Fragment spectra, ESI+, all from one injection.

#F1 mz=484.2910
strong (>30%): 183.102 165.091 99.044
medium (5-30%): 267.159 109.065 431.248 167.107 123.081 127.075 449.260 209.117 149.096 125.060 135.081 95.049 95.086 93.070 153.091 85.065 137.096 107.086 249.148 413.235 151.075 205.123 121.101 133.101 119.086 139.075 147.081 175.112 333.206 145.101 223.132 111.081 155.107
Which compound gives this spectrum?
C25H42NO8+; most likely C25H38O8 as [M+NH4]+. No structure assigned. RT = 7.6 min.
Peaks:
  m/z 333.206 C20H29O4+
  m/z 267.159 C15H23O4+
  m/z 249.148 C15H21O3+
  m/z 223.132 C13H19O3+
  m/z 209.117 C12H17O3+
  m/z 205.123 C13H17O2+
  m/z 183.102 C10H15O3+
  m/z 175.112 C12H15O+
  m/z 167.107 C10H15O2+
  m/z 165.091 C10H13O2+
  m/z 155.107 C9H15O2+
  m/z 153.091 C9H13O2+
  m/z 151.075 C9H11O2+
  m/z 147.081 C10H11O+
  m/z 145.101 C11H13+
  m/z 139.075 C8H11O2+
  m/z 137.096 C9H13O+
  m/z 133.101 C10H13+
  m/z 127.075 C7H11O2+
  m/z 125.060 C7H9O2+
  m/z 119.086 C9H11+
  m/z 111.081 C7H11O+
  m/z 109.065 C7H9O+
  m/z 107.086 C8H11+
  m/z 99.044 C5H7O2+
  m/z 95.086 C7H11+
  m/z 95.049 C6H7O+
  m/z 93.070 C7H9+
  m/z 85.065 C5H9O+

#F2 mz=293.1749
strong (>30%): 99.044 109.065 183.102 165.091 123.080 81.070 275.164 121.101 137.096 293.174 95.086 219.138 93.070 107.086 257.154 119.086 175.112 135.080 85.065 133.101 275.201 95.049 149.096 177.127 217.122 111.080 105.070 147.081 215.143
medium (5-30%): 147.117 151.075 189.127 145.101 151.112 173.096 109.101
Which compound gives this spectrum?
The ion is C17H25O4+. RT = 7.6 min.
Peaks:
  m/z 293.174 precursor
  m/z 275.164 C17H23O3+ (H2O lost)
  m/z 257.154 C17H21O2+ (2 H2O lost)
  m/z 219.138 C14H19O2+ (C3H6O2 lost)
  m/z 217.122 C14H17O2+ (C3H8O2 lost)
  m/z 215.143 C15H19O+ (C2H6O3 lost)
  m/z 189.127 C13H17O+
  m/z 183.102 C10H15O3+
  m/z 177.127 C12H17O+
  m/z 175.112 C12H15O+
  m/z 173.096 C12H13O+
  m/z 165.091 C10H13O2+
  m/z 151.112 C10H15O+
  m/z 151.075 C9H11O2+
  m/z 147.117 C11H15+
  m/z 147.081 C10H11O+
  m/z 145.101 C11H13+
  m/z 137.096 C9H13O+
  m/z 133.101 C10H13+
  m/z 119.086 C9H11+
  m/z 111.080 C7H11O+
  m/z 109.101 C8H13+
  m/z 109.065 C7H9O+
  m/z 107.086 C8H11+
  m/z 105.070 C8H9+
  m/z 99.044 C5H7O2+
  m/z 95.086 C7H11+
  m/z 95.049 C6H7O+
  m/z 93.070 C7H9+
  m/z 85.065 C5H9O+
  m/z 81.070 C6H9+

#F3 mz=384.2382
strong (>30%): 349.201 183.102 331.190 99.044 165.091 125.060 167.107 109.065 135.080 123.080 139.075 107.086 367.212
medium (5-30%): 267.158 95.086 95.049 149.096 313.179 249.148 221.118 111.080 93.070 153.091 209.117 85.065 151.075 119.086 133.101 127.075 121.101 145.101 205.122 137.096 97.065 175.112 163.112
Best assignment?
The ion is C20H34NO6+. RT = 7.6 min.
Peaks:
  m/z 367.212 C20H31O6+ (NH3 lost)
  m/z 349.201 C20H29O5+ (H2O + NH3 lost)
  m/z 331.190 C20H27O4+ (2 H2O + NH3 lost)
  m/z 313.179 C20H25O3+ (H9NO3 lost)
  m/z 267.158 C15H23O4+
  m/z 249.148 C15H21O3+
  m/z 221.118 C13H17O3+
  m/z 209.117 C12H17O3+
  m/z 205.122 C13H17O2+
  m/z 183.102 C10H15O3+
  m/z 175.112 C12H15O+
  m/z 167.107 C10H15O2+
  m/z 165.091 C10H13O2+
  m/z 163.112 C11H15O+
  m/z 153.091 C9H13O2+
  m/z 151.075 C9H11O2+
  m/z 145.101 C11H13+
  m/z 139.075 C8H11O2+
  m/z 137.096 C9H13O+
  m/z 133.101 C10H13+
  m/z 127.075 C7H11O2+
  m/z 125.060 C7H9O2+
  m/z 119.086 C9H11+
  m/z 111.080 C7H11O+
  m/z 109.065 C7H9O+
  m/z 107.086 C8H11+
  m/z 99.044 C5H7O2+
  m/z 97.065 C6H9O+
  m/z 95.086 C7H11+
  m/z 95.049 C6H7O+
  m/z 93.070 C7H9+
  m/z 85.065 C5H9O+

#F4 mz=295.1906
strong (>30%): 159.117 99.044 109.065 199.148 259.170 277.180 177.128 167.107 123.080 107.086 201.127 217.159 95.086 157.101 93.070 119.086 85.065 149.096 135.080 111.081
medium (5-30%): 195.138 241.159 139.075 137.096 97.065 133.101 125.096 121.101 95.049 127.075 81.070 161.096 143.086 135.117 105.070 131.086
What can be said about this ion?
C17H27O4+; most likely C17H26O4 as [M+H]+. No structure assigned. RT = 7.5 min.
Peaks:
  m/z 277.180 C17H25O3+ (H2O lost)
  m/z 259.170 C17H23O2+ (2 H2O lost)
  m/z 241.159 C17H21O+ (3 H2O lost)
  m/z 217.159 C15H21O+ (C2H6O3 lost)
  m/z 201.127 C14H17O+ (C3H10O3 lost)
  m/z 199.148 C15H19+ (C2H8O4 lost)
  m/z 195.138 C12H19O2+
  m/z 177.128 C12H17O+
  m/z 167.107 C10H15O2+
  m/z 161.096 C11H13O+
  m/z 159.117 C12H15+
  m/z 157.101 C12H13+
  m/z 143.086 C11H11+
  m/z 139.075 C8H11O2+
  m/z 137.096 C9H13O+
  m/z 135.117 C10H15+
  m/z 133.101 C10H13+
  m/z 131.086 C10H11+
  m/z 127.075 C7H11O2+
  m/z 125.096 C8H13O+
  m/z 119.086 C9H11+
  m/z 111.081 C7H11O+
  m/z 109.065 C7H9O+
  m/z 107.086 C8H11+
  m/z 105.070 C8H9+
  m/z 99.044 C5H7O2+
  m/z 97.065 C6H9O+
  m/z 95.086 C7H11+
  m/z 95.049 C6H7O+
  m/z 93.070 C7H9+
  m/z 85.065 C5H9O+
  m/z 81.070 C6H9+

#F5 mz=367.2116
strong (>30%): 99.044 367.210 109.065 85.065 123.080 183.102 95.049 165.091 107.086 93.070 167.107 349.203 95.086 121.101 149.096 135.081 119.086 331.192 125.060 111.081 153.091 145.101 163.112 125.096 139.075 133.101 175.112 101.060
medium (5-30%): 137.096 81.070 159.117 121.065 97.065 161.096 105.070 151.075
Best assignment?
The ion is C20H31O6+. RT = 7.6 min.
Peaks:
  m/z 367.210 precursor
  m/z 183.102 C10H15O3+
  m/z 175.112 C12H15O+
  m/z 167.107 C10H15O2+
  m/z 165.091 C10H13O2+
  m/z 163.112 C11H15O+
  m/z 161.096 C11H13O+
  m/z 159.117 C12H15+
  m/z 153.091 C9H13O2+
  m/z 151.075 C9H11O2+
  m/z 145.101 C11H13+
  m/z 139.075 C8H11O2+
  m/z 137.096 C9H13O+
  m/z 133.101 C10H13+
  m/z 125.096 C8H13O+
  m/z 125.060 C7H9O2+
  m/z 121.065 C8H9O+
  m/z 119.086 C9H11+
  m/z 111.081 C7H11O+
  m/z 109.065 C7H9O+
  m/z 107.086 C8H11+
  m/z 105.070 C8H9+
  m/z 101.060 C5H9O2+
  m/z 99.044 C5H7O2+
  m/z 97.065 C6H9O+
  m/z 95.086 C7H11+
  m/z 95.049 C6H7O+
  m/z 93.070 C7H9+
  m/z 85.065 C5H9O+
  m/z 81.070 C6H9+

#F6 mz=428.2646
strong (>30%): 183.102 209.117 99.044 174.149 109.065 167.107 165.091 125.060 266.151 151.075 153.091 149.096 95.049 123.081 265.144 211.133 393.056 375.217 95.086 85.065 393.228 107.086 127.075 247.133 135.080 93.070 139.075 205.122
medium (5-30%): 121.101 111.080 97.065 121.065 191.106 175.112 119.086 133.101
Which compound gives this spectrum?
The ion is C22H38NO7+. RT = 7.5 min.
Peaks:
  m/z 393.228 C22H33O6+ (H2O + NH3 lost)
  m/z 375.217 C22H31O5+ (2 H2O + NH3 lost)
  m/z 266.151 C15H22O4+•
  m/z 265.144 C15H21O4+
  m/z 211.133 C12H19O3+
  m/z 209.117 C12H17O3+
  m/z 205.122 C13H17O2+
  m/z 191.106 C12H15O2+
  m/z 183.102 C10H15O3+
  m/z 175.112 C12H15O+
  m/z 174.149 C9H20NO2+
  m/z 167.107 C10H15O2+
  m/z 165.091 C10H13O2+
  m/z 153.091 C9H13O2+
  m/z 151.075 C9H11O2+
  m/z 139.075 C8H11O2+
  m/z 133.101 C10H13+
  m/z 127.075 C7H11O2+
  m/z 125.060 C7H9O2+
  m/z 121.065 C8H9O+
  m/z 119.086 C9H11+
  m/z 111.080 C7H11O+
  m/z 109.065 C7H9O+
  m/z 107.086 C8H11+
  m/z 99.044 C5H7O2+
  m/z 97.065 C6H9O+
  m/z 95.086 C7H11+
  m/z 95.049 C6H7O+
  m/z 93.070 C7H9+
  m/z 85.065 C5H9O+

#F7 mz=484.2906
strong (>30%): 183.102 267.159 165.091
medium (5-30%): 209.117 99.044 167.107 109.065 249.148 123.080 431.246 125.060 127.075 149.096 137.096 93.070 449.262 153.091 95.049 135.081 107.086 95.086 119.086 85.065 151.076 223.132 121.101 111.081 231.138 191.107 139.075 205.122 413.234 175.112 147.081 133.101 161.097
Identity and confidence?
C25H42NO8+; most likely C25H38O8 as [M+NH4]+. No structure assigned. RT = 7.7 min.
Peaks:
  m/z 267.159 C15H23O4+
  m/z 249.148 C15H21O3+
  m/z 231.138 C15H19O2+
  m/z 223.132 C13H19O3+
  m/z 209.117 C12H17O3+
  m/z 205.122 C13H17O2+
  m/z 191.107 C12H15O2+
  m/z 183.102 C10H15O3+
  m/z 175.112 C12H15O+
  m/z 167.107 C10H15O2+
  m/z 165.091 C10H13O2+
  m/z 161.097 C11H13O+
  m/z 153.091 C9H13O2+
  m/z 151.076 C9H11O2+
  m/z 147.081 C10H11O+
  m/z 139.075 C8H11O2+
  m/z 137.096 C9H13O+
  m/z 133.101 C10H13+
  m/z 127.075 C7H11O2+
  m/z 125.060 C7H9O2+
  m/z 119.086 C9H11+
  m/z 111.081 C7H11O+
  m/z 109.065 C7H9O+
  m/z 107.086 C8H11+
  m/z 99.044 C5H7O2+
  m/z 95.086 C7H11+
  m/z 95.049 C6H7O+
  m/z 93.070 C7H9+
  m/z 85.065 C5H9O+

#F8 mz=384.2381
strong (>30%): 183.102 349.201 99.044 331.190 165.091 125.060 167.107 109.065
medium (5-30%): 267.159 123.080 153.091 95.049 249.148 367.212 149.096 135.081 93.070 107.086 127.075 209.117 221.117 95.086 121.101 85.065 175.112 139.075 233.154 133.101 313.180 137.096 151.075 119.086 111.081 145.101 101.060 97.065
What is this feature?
C20H34NO6+; most likely C20H30O6 as [M+NH4]+. No structure assigned. RT = 7.5 min.
Peaks:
  m/z 367.212 C20H31O6+ (NH3 lost)
  m/z 349.201 C20H29O5+ (H2O + NH3 lost)
  m/z 331.190 C20H27O4+ (2 H2O + NH3 lost)
  m/z 313.180 C20H25O3+ (H9NO3 lost)
  m/z 267.159 C15H23O4+
  m/z 249.148 C15H21O3+
  m/z 233.154 C15H21O2+
  m/z 221.117 C13H17O3+
  m/z 209.117 C12H17O3+
  m/z 183.102 C10H15O3+
  m/z 175.112 C12H15O+
  m/z 167.107 C10H15O2+
  m/z 165.091 C10H13O2+
  m/z 153.091 C9H13O2+
  m/z 151.075 C9H11O2+
  m/z 145.101 C11H13+
  m/z 139.075 C8H11O2+
  m/z 137.096 C9H13O+
  m/z 133.101 C10H13+
  m/z 127.075 C7H11O2+
  m/z 125.060 C7H9O2+
  m/z 119.086 C9H11+
  m/z 111.081 C7H11O+
  m/z 109.065 C7H9O+
  m/z 107.086 C8H11+
  m/z 101.060 C5H9O2+
  m/z 99.044 C5H7O2+
  m/z 97.065 C6H9O+
  m/z 95.086 C7H11+
  m/z 95.049 C6H7O+
  m/z 93.070 C7H9+
  m/z 85.065 C5H9O+

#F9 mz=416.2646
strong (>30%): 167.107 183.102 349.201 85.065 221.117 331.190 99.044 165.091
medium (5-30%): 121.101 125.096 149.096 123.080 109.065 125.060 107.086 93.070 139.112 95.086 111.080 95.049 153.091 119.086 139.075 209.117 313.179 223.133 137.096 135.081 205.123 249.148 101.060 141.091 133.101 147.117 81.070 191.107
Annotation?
C21H38NO7+; most likely C21H34O7 as [M+NH4]+. No structure assigned. RT = 7.6 min.
Peaks:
  m/z 349.201 C20H29O5+ (CH9NO2 lost)
  m/z 331.190 C20H27O4+ (CH11NO3 lost)
  m/z 313.179 C20H25O3+
  m/z 223.133 C13H19O3+
  m/z 221.117 C13H17O3+
  m/z 209.117 C12H17O3+
  m/z 205.123 C13H17O2+
  m/z 191.107 C12H15O2+
  m/z 183.102 C10H15O3+
  m/z 167.107 C10H15O2+
  m/z 165.091 C10H13O2+
  m/z 153.091 C9H13O2+
  m/z 147.117 C11H15+
  m/z 141.091 C8H13O2+
  m/z 139.112 C9H15O+
  m/z 139.075 C8H11O2+
  m/z 137.096 C9H13O+
  m/z 133.101 C10H13+
  m/z 125.096 C8H13O+
  m/z 125.060 C7H9O2+
  m/z 119.086 C9H11+
  m/z 111.080 C7H11O+
  m/z 109.065 C7H9O+
  m/z 107.086 C8H11+
  m/z 101.060 C5H9O2+
  m/z 99.044 C5H7O2+
  m/z 95.086 C7H11+
  m/z 95.049 C6H7O+
  m/z 93.070 C7H9+
  m/z 85.065 C5H9O+
  m/z 81.070 C6H9+

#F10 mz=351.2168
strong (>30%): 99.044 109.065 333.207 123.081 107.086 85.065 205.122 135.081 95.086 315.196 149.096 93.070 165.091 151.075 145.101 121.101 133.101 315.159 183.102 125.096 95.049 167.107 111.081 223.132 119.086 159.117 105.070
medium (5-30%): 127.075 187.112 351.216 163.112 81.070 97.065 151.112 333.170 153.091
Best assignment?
The ion is C20H31O5+. RT = 7.7 min.
Peaks:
  m/z 351.216 precursor
  m/z 333.207 C20H29O4+ (H2O lost)
  m/z 315.196 C20H27O3+ (2 H2O lost)
  m/z 223.132 C13H19O3+
  m/z 205.122 C13H17O2+
  m/z 187.112 C13H15O+
  m/z 183.102 C10H15O3+
  m/z 167.107 C10H15O2+
  m/z 165.091 C10H13O2+
  m/z 163.112 C11H15O+
  m/z 159.117 C12H15+
  m/z 153.091 C9H13O2+
  m/z 151.112 C10H15O+
  m/z 151.075 C9H11O2+
  m/z 145.101 C11H13+
  m/z 133.101 C10H13+
  m/z 127.075 C7H11O2+
  m/z 125.096 C8H13O+
  m/z 119.086 C9H11+
  m/z 111.081 C7H11O+
  m/z 109.065 C7H9O+
  m/z 107.086 C8H11+
  m/z 105.070 C8H9+
  m/z 99.044 C5H7O2+
  m/z 97.065 C6H9O+
  m/z 95.086 C7H11+
  m/z 95.049 C6H7O+
  m/z 93.070 C7H9+
  m/z 85.065 C5H9O+
  m/z 81.070 C6H9+

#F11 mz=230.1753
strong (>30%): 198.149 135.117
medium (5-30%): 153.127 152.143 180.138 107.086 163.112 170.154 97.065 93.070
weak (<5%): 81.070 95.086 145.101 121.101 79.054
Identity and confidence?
C12H24NO3+; most likely C12H23NO3 as [M+H]+. No structure assigned. RT = 7.5 min.
Peaks:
  m/z 198.149 C11H20NO2+ (CH4O lost)
  m/z 180.138 C11H18NO+ (CH6O2 lost)
  m/z 170.154 C10H20NO+ (C2H4O2 lost)
  m/z 163.112 C11H15O+ (CH9NO2 lost)
  m/z 153.127 C10H17O+ (C2H7NO2 lost)
  m/z 152.143 C10H18N+ (C2H6O3 lost)
  m/z 135.117 C10H15+ (C2H9NO3 lost)
  m/z 107.086 C8H11+
  m/z 97.065 C6H9O+
  m/z 95.086 C7H11+
  m/z 93.070 C7H9+
  m/z 81.070 C6H9+

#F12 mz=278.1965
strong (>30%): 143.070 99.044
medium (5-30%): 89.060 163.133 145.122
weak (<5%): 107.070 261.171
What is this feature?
C13H28NO5+; most likely C13H24O5 as [M+NH4]+. No structure assigned. RT = 7.7 min.
Chance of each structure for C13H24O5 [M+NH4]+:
  2-(2-butoxyethoxy)ethyl 4-oxopentanoate, CCCCOCCOCCOC(=O)CCC(C)=O: 0.40
  other: 0.60
Peaks:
  m/z 163.133 C8H19O3+
  m/z 145.122 C8H17O2+
  m/z 143.070 C7H11O3+
  m/z 107.070 C4H11O3+
  m/z 99.044 C5H7O2+
  m/z 89.060 C4H9O2+

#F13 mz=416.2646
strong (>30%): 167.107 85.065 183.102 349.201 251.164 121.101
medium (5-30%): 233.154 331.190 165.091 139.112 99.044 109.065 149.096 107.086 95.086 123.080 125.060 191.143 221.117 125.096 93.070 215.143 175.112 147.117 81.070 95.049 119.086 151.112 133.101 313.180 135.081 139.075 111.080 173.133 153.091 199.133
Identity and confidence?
C21H38NO7+; most likely C21H34O7 as [M+NH4]+. No structure assigned. RT = 7.5 min.
Peaks:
  m/z 349.201 C20H29O5+ (CH9NO2 lost)
  m/z 331.190 C20H27O4+ (CH11NO3 lost)
  m/z 313.180 C20H25O3+
  m/z 251.164 C15H23O3+
  m/z 221.117 C13H17O3+
  m/z 215.143 C15H19O+
  m/z 199.133 C11H19O3+
  m/z 191.143 C13H19O+
  m/z 183.102 C10H15O3+
  m/z 175.112 C12H15O+
  m/z 173.133 C13H17+
  m/z 167.107 C10H15O2+
  m/z 165.091 C10H13O2+
  m/z 153.091 C9H13O2+
  m/z 151.112 C10H15O+
  m/z 147.117 C11H15+
  m/z 139.112 C9H15O+
  m/z 139.075 C8H11O2+
  m/z 133.101 C10H13+
  m/z 125.096 C8H13O+
  m/z 125.060 C7H9O2+
  m/z 119.086 C9H11+
  m/z 111.080 C7H11O+
  m/z 109.065 C7H9O+
  m/z 107.086 C8H11+
  m/z 99.044 C5H7O2+
  m/z 95.086 C7H11+
  m/z 95.049 C6H7O+
  m/z 93.070 C7H9+
  m/z 85.065 C5H9O+
  m/z 81.070 C6H9+

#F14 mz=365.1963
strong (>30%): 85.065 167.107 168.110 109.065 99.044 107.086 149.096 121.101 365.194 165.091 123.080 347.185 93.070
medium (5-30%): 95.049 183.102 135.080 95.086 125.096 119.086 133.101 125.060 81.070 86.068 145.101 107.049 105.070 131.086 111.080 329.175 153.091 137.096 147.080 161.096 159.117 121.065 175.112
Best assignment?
The ion is C20H29O6+. RT = 7.6 min.
Peaks:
  m/z 365.194 precursor
  m/z 347.185 C20H27O5+ (H2O lost)
  m/z 329.175 C20H25O4+ (2 H2O lost)
  m/z 183.102 C10H15O3+
  m/z 175.112 C12H15O+
  m/z 167.107 C10H15O2+
  m/z 165.091 C10H13O2+
  m/z 161.096 C11H13O+
  m/z 159.117 C12H15+
  m/z 153.091 C9H13O2+
  m/z 147.080 C10H11O+
  m/z 145.101 C11H13+
  m/z 137.096 C9H13O+
  m/z 133.101 C10H13+
  m/z 131.086 C10H11+
  m/z 125.096 C8H13O+
  m/z 125.060 C7H9O2+
  m/z 121.065 C8H9O+
  m/z 119.086 C9H11+
  m/z 111.080 C7H11O+
  m/z 109.065 C7H9O+
  m/z 107.086 C8H11+
  m/z 107.049 C7H7O+
  m/z 105.070 C8H9+
  m/z 99.044 C5H7O2+
  m/z 95.086 C7H11+
  m/z 95.049 C6H7O+
  m/z 93.070 C7H9+
  m/z 85.065 C5H9O+
  m/z 81.070 C6H9+

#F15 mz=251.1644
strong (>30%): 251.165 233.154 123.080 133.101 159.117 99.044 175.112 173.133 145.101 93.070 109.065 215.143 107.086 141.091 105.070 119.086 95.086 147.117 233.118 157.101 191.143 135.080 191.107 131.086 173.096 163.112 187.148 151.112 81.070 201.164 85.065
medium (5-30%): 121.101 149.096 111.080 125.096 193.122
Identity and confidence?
The ion is C15H23O3+. RT = 7.6 min.
Peaks:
  m/z 251.165 precursor
  m/z 233.154 C15H21O2+ (H2O lost)
  m/z 215.143 C15H19O+ (2 H2O lost)
  m/z 193.122 C12H17O2+ (C3H6O lost)
  m/z 191.143 C13H19O+ (C2H4O2 lost)
  m/z 191.107 C12H15O2+ (C3H8O lost)
  m/z 187.148 C14H19+ (CH2O2 + H2O lost)
  m/z 175.112 C12H15O+ (C3H8O2 lost)
  m/z 173.133 C13H17+ (C2H6O3 lost)
  m/z 173.096 C12H13O+ (C3H10O2 lost)
  m/z 163.112 C11H15O+ (C4H8O2 lost)
  m/z 159.117 C12H15+ (C3H8O3 lost)
  m/z 157.101 C12H13+ (C3H10O3 lost)
  m/z 151.112 C10H15O+
  m/z 147.117 C11H15+
  m/z 145.101 C11H13+
  m/z 141.091 C8H13O2+
  m/z 133.101 C10H13+
  m/z 131.086 C10H11+
  m/z 125.096 C8H13O+
  m/z 119.086 C9H11+
  m/z 111.080 C7H11O+
  m/z 109.065 C7H9O+
  m/z 107.086 C8H11+
  m/z 105.070 C8H9+
  m/z 99.044 C5H7O2+
  m/z 95.086 C7H11+
  m/z 93.070 C7H9+
  m/z 85.065 C5H9O+
  m/z 81.070 C6H9+

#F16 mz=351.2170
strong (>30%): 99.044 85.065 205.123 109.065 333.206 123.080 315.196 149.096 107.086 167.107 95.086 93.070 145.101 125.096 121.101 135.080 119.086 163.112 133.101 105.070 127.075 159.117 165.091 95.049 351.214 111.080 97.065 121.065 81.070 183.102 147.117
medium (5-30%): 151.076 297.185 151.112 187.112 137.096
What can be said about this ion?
The ion is C20H31O5+. RT = 7.6 min.
Peaks:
  m/z 351.214 precursor
  m/z 333.206 C20H29O4+ (H2O lost)
  m/z 315.196 C20H27O3+ (2 H2O lost)
  m/z 297.185 C20H25O2+ (3 H2O lost)
  m/z 205.123 C13H17O2+
  m/z 187.112 C13H15O+
  m/z 183.102 C10H15O3+
  m/z 167.107 C10H15O2+
  m/z 165.091 C10H13O2+
  m/z 163.112 C11H15O+
  m/z 159.117 C12H15+
  m/z 151.112 C10H15O+
  m/z 151.076 C9H11O2+
  m/z 147.117 C11H15+
  m/z 145.101 C11H13+
  m/z 137.096 C9H13O+
  m/z 133.101 C10H13+
  m/z 127.075 C7H11O2+
  m/z 125.096 C8H13O+
  m/z 121.065 C8H9O+
  m/z 119.086 C9H11+
  m/z 111.080 C7H11O+
  m/z 109.065 C7H9O+
  m/z 107.086 C8H11+
  m/z 105.070 C8H9+
  m/z 99.044 C5H7O2+
  m/z 97.065 C6H9O+
  m/z 95.086 C7H11+
  m/z 95.049 C6H7O+
  m/z 93.070 C7H9+
  m/z 85.065 C5H9O+
  m/z 81.070 C6H9+

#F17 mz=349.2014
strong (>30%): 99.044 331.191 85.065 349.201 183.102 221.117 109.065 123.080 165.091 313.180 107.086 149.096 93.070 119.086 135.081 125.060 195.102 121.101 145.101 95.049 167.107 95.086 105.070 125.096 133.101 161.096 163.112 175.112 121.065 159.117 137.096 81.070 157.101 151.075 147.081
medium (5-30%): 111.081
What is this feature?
The ion is C20H29O5+. RT = 7.6 min.
Peaks:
  m/z 349.201 precursor
  m/z 331.191 C20H27O4+ (H2O lost)
  m/z 313.180 C20H25O3+ (2 H2O lost)
  m/z 221.117 C13H17O3+
  m/z 195.102 C11H15O3+
  m/z 183.102 C10H15O3+
  m/z 175.112 C12H15O+
  m/z 167.107 C10H15O2+
  m/z 165.091 C10H13O2+
  m/z 163.112 C11H15O+
  m/z 161.096 C11H13O+
  m/z 159.117 C12H15+
  m/z 157.101 C12H13+
  m/z 151.075 C9H11O2+
  m/z 147.081 C10H11O+
  m/z 145.101 C11H13+
  m/z 137.096 C9H13O+
  m/z 133.101 C10H13+
  m/z 125.096 C8H13O+
  m/z 125.060 C7H9O2+
  m/z 121.065 C8H9O+
  m/z 119.086 C9H11+
  m/z 111.081 C7H11O+
  m/z 109.065 C7H9O+
  m/z 107.086 C8H11+
  m/z 105.070 C8H9+
  m/z 99.044 C5H7O2+
  m/z 95.086 C7H11+
  m/z 95.049 C6H7O+
  m/z 93.070 C7H9+
  m/z 85.065 C5H9O+
  m/z 81.070 C6H9+

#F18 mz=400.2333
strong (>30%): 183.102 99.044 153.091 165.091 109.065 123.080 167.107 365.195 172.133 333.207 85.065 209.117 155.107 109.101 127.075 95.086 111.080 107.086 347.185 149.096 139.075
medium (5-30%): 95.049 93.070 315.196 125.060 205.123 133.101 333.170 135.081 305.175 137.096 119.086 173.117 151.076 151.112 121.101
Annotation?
The ion is C20H34NO7+. RT = 7.6 min.
Peaks:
  m/z 365.195 C20H29O6+ (H2O + NH3 lost)
  m/z 347.185 C20H27O5+ (2 H2O + NH3 lost)
  m/z 333.170 C19H25O5+ (CH9NO2 lost)
  m/z 305.175 C18H25O4+ (C2H9NO3 lost)
  m/z 209.117 C12H17O3+
  m/z 205.123 C13H17O2+
  m/z 183.102 C10H15O3+
  m/z 173.117 C9H17O3+
  m/z 172.133 C9H18NO2+
  m/z 167.107 C10H15O2+
  m/z 165.091 C10H13O2+
  m/z 155.107 C9H15O2+
  m/z 153.091 C9H13O2+
  m/z 151.112 C10H15O+
  m/z 151.076 C9H11O2+
  m/z 139.075 C8H11O2+
  m/z 137.096 C9H13O+
  m/z 133.101 C10H13+
  m/z 127.075 C7H11O2+
  m/z 125.060 C7H9O2+
  m/z 119.086 C9H11+
  m/z 111.080 C7H11O+
  m/z 109.101 C8H13+
  m/z 109.065 C7H9O+
  m/z 107.086 C8H11+
  m/z 99.044 C5H7O2+
  m/z 95.086 C7H11+
  m/z 95.049 C6H7O+
  m/z 93.070 C7H9+
  m/z 85.065 C5H9O+

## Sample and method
Source given for the study: environmental samples
Instrument: Q Exactive
Study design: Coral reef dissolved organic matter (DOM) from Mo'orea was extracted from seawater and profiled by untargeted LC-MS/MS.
Setting: coral reef, Mo'orea
Method: Q Exactive LC-MS/MS, PPL extract
Material: seawater DOM (PPL extract)
Dataset: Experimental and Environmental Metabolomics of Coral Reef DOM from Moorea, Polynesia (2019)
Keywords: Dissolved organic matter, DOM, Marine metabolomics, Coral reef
